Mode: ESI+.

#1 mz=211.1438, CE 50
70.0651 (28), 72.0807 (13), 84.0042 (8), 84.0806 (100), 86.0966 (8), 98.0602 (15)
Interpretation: Ion formula C11H19N2O2+; adduct and structure open. Estimated probability 1.00. It comes off at 17.5 min.

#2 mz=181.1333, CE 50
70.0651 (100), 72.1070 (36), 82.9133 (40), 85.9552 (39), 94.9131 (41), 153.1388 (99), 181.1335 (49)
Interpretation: Ion formula C10H17N2O+; adduct and structure open. Estimated probability 0.93. It comes off at 17.5 min.
Structure candidates for C10H16N2O [M+H]+, most likely first: Smipine, O=CN1CCCCC1C1=NCCC1 0.24; 2-(3,4-dihydro-2H-pyrrol-4-yl)piperidine-1-carbaldehyde, O=CN1CCCCC1C1C=NCC1 0.05; not listed 0.71

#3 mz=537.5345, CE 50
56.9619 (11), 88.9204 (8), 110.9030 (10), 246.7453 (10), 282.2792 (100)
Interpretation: Ion formula C34H69N2O2+; adduct and structure open. Class: Fatty Acyls. Estimated probability 0.91. It comes off at 17.9 min.
Structure candidates for C34H68N2O2 [M+H]+, most likely first: N-[2-(hexadecanoylamino)ethyl]hexadecanamide, CCCCCCCCCCCCCCCC(=O)NCCNC(=O)CCCCCCCCCCCCCCC 0.39; CCCCCCCCCCC(=O)N(CCC(C)C)CCN(CCC(C)C)C(=O)CCCCCCCCCC 0.03; 2-hexyl-N-[2-(2-hexyldecanoylamino)ethyl]decanamide, CCCCCCCCC(CCCCCC)C(=O)NCCNC(=O)C(CCCCCC)CCCCCCCC 0.03; not listed 0.55

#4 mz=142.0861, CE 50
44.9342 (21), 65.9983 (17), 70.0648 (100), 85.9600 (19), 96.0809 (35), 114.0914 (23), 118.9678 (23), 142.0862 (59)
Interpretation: Ion formula C7H12NO2+; adduct and structure open. Estimated probability 1.00. It comes off at 17.9 min.
Structure candidates for C7H11NO2 [M+H]+, most likely first: CC1OC(=O)C2CCCN12 0.17; not listed 0.83

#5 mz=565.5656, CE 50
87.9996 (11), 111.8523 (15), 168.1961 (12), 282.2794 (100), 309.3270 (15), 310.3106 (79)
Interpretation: Likely formula C36H72N2O2 ([M+H]+, ion C36H73N2O2+). Estimated probability 0.98. It comes off at 18.8 min.
Structure candidates for C36H72N2O2 [M+H]+, most likely first: N-[2-(hexadecanoylamino)ethyl]octadecanamide, CCCCCCCCCCCCCCCCCC(=O)NCCNC(=O)CCCCCCCCCCCCCCC 0.30; CCCCCCCCCCCCCCCC(=O)NCCN(CC)C(=O)CCCCCCCCCCCCCCC (in silico) 0.05; not listed 0.65

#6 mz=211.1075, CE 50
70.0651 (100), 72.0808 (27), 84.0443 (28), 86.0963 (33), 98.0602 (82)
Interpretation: Ion formula C10H15N2O3+; adduct and structure open. Estimated probability 1.00. It comes off at 19.0 min.

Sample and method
MS platform: Thermo Orbitrap Exploris 240
Run type: pooled QC
This injection: material: Bacterial cells
Title: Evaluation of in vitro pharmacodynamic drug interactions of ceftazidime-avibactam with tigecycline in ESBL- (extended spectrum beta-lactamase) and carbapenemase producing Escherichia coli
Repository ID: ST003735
